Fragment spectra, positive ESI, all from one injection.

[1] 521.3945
BIG PEAKS, over 50%: m/z 485.373 [C30H49N2O3+] 503.384 [C30H51N2O4+]
MID-SIZE PEAKS, 10 to 50%: m/z 84.080 [C5H10N+] 129.102 [C6H13N2O+] 130.086 [C6H12NO2+] 147.113 [C6H15N2O2+] 339.268 486.377 521.395 [C30H53N2O5+ precursor]
SMALL PEAKS, up to 10%: m/z 101.106 128.070 [C6H10NO2+] 135.115 159.115 201.162 211.148 [C16H19+] 215.179 [C16H23+] 225.163 [C17H21+] 229.159 [C16H21O+] 229.194 243.173 257.188 297.220 321.258 340.271 422.340 467.363 [C30H47N2O2+] 468.353 504.387
Assignment: [M+H]+, C30H52N2O5, CC(CCC(=O)NC(CCCCN)C(=O)O)C1CCC2C3CCC4CC(O)CCC4(C)C3CC(O)C12C, Lys-DCA [level 2] Could also be Lys-CDCA (CC(CCC(=O)NC(CCCCN)C(=O)O)C1CCC2C3C(O)CC4CC(O)CCC4(C)C3CCC12C). Retention 283 s.

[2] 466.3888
BIG PEAKS, over 50%: m/z 394.346 [C28H44N+] 412.357 [C28H46NO+] 430.367 [C28H48NO2+] 448.378 [C28H50NO3+] 466.388 [C28H52NO4+ precursor]
SMALL PEAKS, up to 10%: m/z 109.101 146.899 159.116 186.140 200.174 251.179 [C19H23+] 253.194 [C19H25+] 255.821 286.252 363.307 395.349 413.361 423.193 423.506 431.370 449.380
Assignment: C28H52NO4+; most likely C28H51NO4 as [M+H]+. No structure assigned. Retention 284 s.

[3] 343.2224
BIG PEAKS, over 50%: m/z 255.170 [C13H23N2O3+] 325.211 [C17H29N2O4+]
MID-SIZE PEAKS, 10 to 50%: m/z 58.065 [C3H8N+] 253.154 [C13H21N2O3+] 311.196 [C16H27N2O4+]
SMALL PEAKS, up to 10%: m/z 66.898 69.070 70.014 81.070 [C6H9+] 84.960 240.231 [C15H30NO+] 241.154 [C12H21N2O3+] 256.881 265.188 293.186 [C16H25N2O3+] 297.217 [C16H29N2O3+] 297.876 326.216
Assignment: C17H31N2O5+; most likely C17H30N2O5 as [M+H]+. No structure assigned. Retention 286 s.
Ranked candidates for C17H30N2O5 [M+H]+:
  CCCCC12CN3CC(C)(CN(C1)C3C(O)C(O)C(O)CO)C2=O, p=0.21
  not listed, p=0.79

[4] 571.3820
BIG PEAKS, over 50%: m/z 571.382 [C30H52N4NaO5+ precursor]
MID-SIZE PEAKS, 10 to 50%: m/z 179.090 [C6H12N4NaO+] 511.351 [C29H48N2NaO4+] 553.372 [C30H50N4NaO4+]
SMALL PEAKS, up to 10%: m/z 73.892 137.068 [C5H10N2NaO+] 151.023 197.101 [C6H14N4NaO2+] 397.271 415.284 457.654 512.342 535.901 554.360
Assignment: [M+Na]+ of C30H52N4O5: Arg-UDCA, CC(CCC(=O)NC(CCCNC(=N)N)C(=O)O)C1CCC2C3C(O)CC4CC(O)CCC4(C)C3CCC12C, or an isomer much like it. Likely class: Steroids and steroid derivatives. Retention 288 s.
Ranked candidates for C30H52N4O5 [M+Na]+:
  Arg-DCA, CC(CCC(=O)NC(CCCNC(=N)N)C(=O)O)C1CCC2C3CCC4CC(O)CCC4(C)C3CC(O)C12C, p=0.17
  Arg-UDCA, CC(CCC(=O)NC(CCCNC(=N)N)C(=O)O)C1CCC2C3C(O)CC4CC(O)CCC4(C)C3CCC12C, p=0.05
  CC(CCC(=O)NC(CCCN=C(N)N)C(=O)O)C1CCC2C3C(O)CC4CCCCC4(C)C3CC(O)C12C (in silico), p=0.03
  not listed, p=0.75

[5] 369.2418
BIG PEAKS, over 50%: m/z 351.231 [C24H31O2+] 369.242 [C24H33O3+ precursor]
MID-SIZE PEAKS, 10 to 50%: m/z 243.138 [C16H19O2+] 305.142 323.238 [C23H31O+] 327.077 333.221 [C24H29O+]
SMALL PEAKS, up to 10%: m/z 81.070 [C6H9+] 83.085 93.070 [C7H9+] 95.085 [C7H11+] 107.086 [C8H11+] 121.101 157.101 [C12H13+] 159.117 [C12H15+] 211.148 [C16H19+] 213.127 213.163 223.148 [C17H19+] 225.164 241.122 [C16H17O2+] 251.180 269.153 [C18H21O2+] 295.170 305.227 [C23H29+] 315.211 [C24H27+] 323.154 352.234
Assignment: The ion is C24H33O3+. Retention 289 s.

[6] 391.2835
BIG PEAKS, over 50%: m/z 337.251 [C24H33O+] 355.263 [C24H35O2+]
MID-SIZE PEAKS, 10 to 50%: m/z 107.085 [C8H11+] 145.101 [C11H13+] 149.023 [C8H5O3+] 159.116 [C12H15+] 173.132 [C13H17+] 319.241 [C24H31+] 372.262 373.271
SMALL PEAKS, up to 10%: m/z 81.070 [C6H9+] 95.085 [C7H11+] 109.101 121.101 [C9H13+] 133.101 [C10H13+] 135.117 147.117 [C11H15+] 195.137 [C12H19O2+] 199.148 [C15H19+] 213.163 [C16H21+] 225.163 241.194 243.176 255.210 261.183 309.256 355.222 356.265
Assignment: The ion is C24H39O4+. Likely class: Steroids and steroid derivatives. Retention 289 s.

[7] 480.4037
BIG PEAKS, over 50%: m/z 462.394 [C29H52NO3+] 480.404 [C29H54NO4+ precursor]
MID-SIZE PEAKS, 10 to 50%: m/z 463.397
SMALL PEAKS, up to 10%: m/z 58.065 314.010 398.441 410.205 426.333 444.384 [C29H50NO2+]
Assignment: Tentative composition C29H54NO4+. Retention 289 s.

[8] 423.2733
BIG PEAKS, over 50%: m/z 351.231 [C24H31O2+]
MID-SIZE PEAKS, 10 to 50%: m/z 169.101 [C13H13+] 211.148 [C16H19+] 333.221 [C24H29O+] 352.235 369.242 [C24H33O3+]
SMALL PEAKS, up to 10%: m/z 95.085 107.085 [C8H11+] 125.060 197.133 [C15H17+] 213.164 [C16H21+] 225.127 [C16H17O+] 225.163 [C17H21+] 227.179 235.148 241.122 243.138 251.142 253.159 257.153 269.154 305.225 [C23H29+] 309.220 315.212 323.236 [C23H31O+] 341.247 [C23H33O2+] 370.246 387.253 [C24H35O4+]
Assignment: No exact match. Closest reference: 3alpha,6beta,7beta,12alpha-Tetrahydroxy-5beta-cholan-24-oic Acid, CC(CCC(=O)O)C1CCC2C3C(O)C(O)C4CC(O)CCC4(C)C3CC(O)C12C ([M+H]+ 425.2898), shifted by -2.0157 (-H2). Likely C24H38O6, observed as [M+H]+. Probably two fewer hydrogens (one more ring or double bond); the site is not known. The formula is firmer than the structure. Retention 289 s.

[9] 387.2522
BIG PEAKS, over 50%: m/z 351.231 [C24H31O2+]
MID-SIZE PEAKS, 10 to 50%: m/z 211.148 [C16H19+] 323.236 [C23H31O+] 333.221 [C24H29O+] 369.242 [C24H33O3+]
SMALL PEAKS, up to 10%: m/z 107.086 [C8H11+] 121.101 169.101 [C13H13+] 197.132 [C15H17+] 213.127 [C15H17O+] 223.147 [C17H19+] 225.127 [C16H17O+] 225.163 [C17H21+] 227.179 235.148 237.127 241.122 243.137 [C16H19O2+] 253.159 255.138 269.154 283.168 305.226 [C23H29+] 309.183 315.211 [C24H27+] 341.246 352.234 387.253 [C24H35O4+ precursor]
Assignment: Level 3: related to the [M+H-2H2O]+ ion of 3alpha,6beta,7beta,12alpha-Tetrahydroxy-5beta-cholan-24-oic Acid, CC(CCC(=O)O)C1CCC2C3C(O)C(O)C4CC(O)CCC4(C)C3CC(O)C12C, with -H2 (-2.0157 Da). That gives C24H35O4+. The link is tentative. Retention 289 s.

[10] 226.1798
BIG PEAKS, over 50%: m/z 180.174 [C12H22N+] 226.180 [C13H24NO2+ precursor]
MID-SIZE PEAKS, 10 to 50%: m/z 67.054 [C5H7+] 81.070 [C6H9+] 83.085 [C6H11+] 84.960 93.070 [C7H9+] 95.085 [C7H11+] 97.101 [C7H13+] 107.085 [C8H11+] 111.080 [C7H11O+] 121.101 [C9H13+] 124.112 [C8H14N+] 162.007 163.148 [C12H19+] 173.132 [C13H17+] 181.158 [C12H21O+] 198.185 [C12H24NO+]
SMALL PEAKS, up to 10%: m/z 57.070 [C4H9+] 69.070 [C5H9+] 97.065 [C6H9O+] 100.075 [C5H10NO+] 101.950 114.091 [C6H12NO+] 125.096 [C8H13O+] 138.128 [C9H16N+] 143.997 160.987
Assignment: The ion is C13H24NO2+. Retention 290 s.
Ranked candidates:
  13-amino-13-oxotridecanoic acid, NC(=O)CCCCCCCCCCCC(=O)O as [M+H-H2O]+ (in silico), p=0.09
  azacyclotetradecane-2,14-dione, O=C1CCCCCCCCCCCC(=O)N1 as [M+H]+, p=0.03
  12-(methylamino)-12-oxododecanoic acid, CNC(=O)CCCCCCCCCCC(=O)O as [M+H-H2O]+, p=0.03
  not listed, p=0.85

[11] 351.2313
BIG PEAKS, over 50%: m/z 351.233 [C24H31O2+ precursor]
MID-SIZE PEAKS, 10 to 50%: m/z 305.226 [C23H29+] 323.237 [C23H31O+]
SMALL PEAKS, up to 10%: m/z 60.047 66.989 87.011 90.977 107.086 [C8H11+] 119.087 147.116 [C11H15+] 157.101 [C12H13+] 159.116 [C12H15+] 197.133 [C15H17+] 211.148 [C16H19+] 213.128 [C15H17O+] 225.163 [C17H21+] 241.122 [C16H17O2+] 243.138 [C16H19O2+] 269.155 311.162 315.209 [C24H27+] 333.223
Assignment: The ion is C24H31O2+. Retention 290 s.

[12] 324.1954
BIG PEAKS, over 50%: m/z 324.195 [C21H26NO2+ precursor]
MID-SIZE PEAKS, 10 to 50%: m/z 176.143 [C12H18N+]
SMALL PEAKS, up to 10%: m/z 79.054 [C6H7+] 93.070 [C7H9+] 103.054 [C8H7+] 105.070 [C8H9+] 107.049 [C7H7O+] 107.086 [C8H11+] 131.049 [C9H7O+] 133.101 [C10H13+] 147.117 [C11H15+] 213.165 214.167 259.084 259.122 277.132
Assignment: The ion is C21H26NO2+. Retention 292 s.

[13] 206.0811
BIG PEAKS, over 50%: m/z 174.055 [C10H8NO2+] 192.065 [C10H10NO3+]
MID-SIZE PEAKS, 10 to 50%: m/z 115.964 147.068 [C9H9NO+•] 206.081 [C11H12NO3+ precursor]
SMALL PEAKS, up to 10%: m/z 113.964 123.955 130.065 131.073 133.974 146.060 [C9H8NO+] 156.990 162.091 [C10H12NO+] 175.059 178.086 184.001 193.068
Assignment: C11H12NO3+; most likely C11H11NO3 as [M+H]+. No structure assigned. Retention 293 s.

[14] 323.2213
BIG PEAKS, over 50%: m/z 133.101 [C10H13+] 147.117 [C11H15+] 213.164 [C16H21+] 231.174 [C16H23O+]
MID-SIZE PEAKS, 10 to 50%: m/z 79.054 [C6H7+] 81.070 [C6H9+] 91.055 [C7H7+] 93.070 [C7H9+] 95.086 [C7H11+] 105.070 [C8H9+] 107.085 [C8H11+] 119.086 [C9H11+] 121.101 [C9H13+] 131.085 [C10H11+] 135.117 [C10H15+] 145.101 [C11H13+] 157.101 [C12H13+] 159.117 [C12H15+] 161.132 [C12H17+] 171.117 [C13H15+] 189.164 [C14H21+] 203.180 [C15H23+]
SMALL PEAKS, up to 10%: m/z 67.054 [C5H7+] 85.065 [C5H9O+] 109.101 [C8H13+] 143.085 [C11H11+] 185.133 187.148 [C14H19+]
Assignment: The ion is C19H31O4+. Retention 294 s.

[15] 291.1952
BIG PEAKS, over 50%: m/z 291.195 [C18H27O3+ precursor]
MID-SIZE PEAKS, 10 to 50%: m/z 67.054 [C5H7+] 81.070 [C6H9+] 93.070 [C7H9+] 97.101 [C7H13+] 107.085 [C8H11+] 119.085 [C9H11+] 123.081 [C8H11O+] 125.096 [C8H13O+] 131.086 [C10H11+] 135.080 [C9H11O+] 145.101 [C11H13+] 147.080 [C10H11O+] 149.096 [C10H13O+] 165.091 273.185 [C18H25O2+]
SMALL PEAKS, up to 10%: m/z 57.034 79.054 [C6H7+] 83.085 [C6H11+] 91.054 [C7H7+] 95.085 [C7H11+] 105.070 [C8H9+] 109.065 [C7H9O+] 121.101 [C9H13+] 133.101 [C10H13+] 157.101 [C12H13+] 163.111 [C11H15O+] 249.147
Assignment: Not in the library, but it fragments like FA 18:4;O offset by -2.0157 = -H2. So [M+H]+ of C18H26O3. Reads as two fewer hydrogens (one more ring or double bond). The link is tentative. Retention 298 s.

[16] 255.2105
BIG PEAKS, over 50%: m/z 255.211 [C19H27+ precursor]
MID-SIZE PEAKS, 10 to 50%: m/z 135.116 [C10H15+] 147.116 [C11H15+] 159.116 [C12H15+]
SMALL PEAKS, up to 10%: m/z 57.070 [C4H9+] 67.054 [C5H7+] 69.070 [C5H9+] 75.089 81.070 [C6H9+] 83.085 [C6H11+] 84.960 91.054 [C7H7+] 93.070 [C7H9+] 109.101 [C8H13+] 119.128 133.102 [C10H13+] 145.102 [C11H13+] 171.118 [C13H15+] 173.132 [C13H17+] 204.933 232.928 234.002
Assignment: The ion is C19H27+. Retention 299 s.
Ranked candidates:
  CC12CCCC1C1C=CC3=CCC=CC3(C)C1CC2 as [M+H]+, p=0.16
  CC12CCCCC1=CC=C1C2CCC2(C)C(O)CCC12 as [M+H-H2O]+, p=0.11
  Androsterone, CC12CCC3C(CCC4CC(O)CCC43C)C1CCC2=O as [M+H-2H2O]+, p=0.09
  not listed, p=0.64

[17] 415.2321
BIG PEAKS, over 50%: m/z 97.101 [C7H13+] 125.096 [C8H13O+] 189.112 [C9H17O4+]
MID-SIZE PEAKS, 10 to 50%: m/z 83.085 [C6H11+] 107.085 [C8H11+]
SMALL PEAKS, up to 10%: m/z 55.055 62.969 67.054 [C5H7+] 69.033 143.107 [C8H15O2+] 153.092 [C9H13O2+] 184.113 201.162 227.128 [C12H19O4+] 276.973 385.355
Assignment: The ion is C21H35O8+. Retention 301 s.

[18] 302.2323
BIG PEAKS, over 50%: m/z 73.028 [C3H5O2+] 256.227 [C15H30NO2+] 302.232 [C16H32NO4+ precursor]
MID-SIZE PEAKS, 10 to 50%: m/z 184.206 [C12H26N+] 230.211 [C13H28NO2+] 237.907
SMALL PEAKS, up to 10%: m/z 57.070 60.995 81.070 84.960 86.096 116.071 [C5H10NO2+] 130.086 144.085 158.099 225.036 228.232 240.231 [C15H30NO+] 241.235 255.882 255.917 256.881 257.230 260.923 261.109
Assignment: Tentative composition C16H32NO4+. Retention 305 s.

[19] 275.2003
BIG PEAKS, over 50%: m/z 275.200 [C18H27O2+ precursor]
MID-SIZE PEAKS, 10 to 50%: m/z 81.070 [C6H9+] 91.054 [C7H7+] 93.070 [C7H9+] 95.086 [C7H11+] 105.070 [C8H9+] 107.085 [C8H11+] 119.085 [C9H11+] 133.101 [C10H13+] 147.117 [C11H15+] 159.117 [C12H15+] 257.189 [C18H25O+]
SMALL PEAKS, up to 10%: m/z 67.054 [C5H7+] 69.070 [C5H9+] 79.054 [C6H7+] 90.878 109.101 [C8H13+] 121.102 [C9H13+] 131.085 [C10H11+] 143.085 [C11H11+] 145.101 [C11H13+] 149.095 [C10H13O+] 161.133 [C12H17+] 208.884 210.950 226.891 235.169 [C15H23O2+] 239.770
Assignment: The ion is C18H27O2+. Retention 307 s.

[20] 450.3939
BIG PEAKS, over 50%: m/z 450.394 [C28H52NO3+ precursor]
MID-SIZE PEAKS, 10 to 50%: m/z 396.363 [C28H46N+] 414.373 [C28H48NO+] 432.384 [C28H50NO2+]
SMALL PEAKS, up to 10%: m/z 194.965 415.375 433.383
Assignment: C28H52NO3+; most likely C28H51NO3 as [M+H]+. No structure assigned. Retention 309 s.

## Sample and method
Source given for the study: Mammalia
Mass spectrometer: Q Exactive
Sample: extract: 50% methanol; method: LC-MS/MS, Q Exactive, DDA; material: in vitro digested food
Study: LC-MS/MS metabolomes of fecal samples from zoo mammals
Keywords: Feces
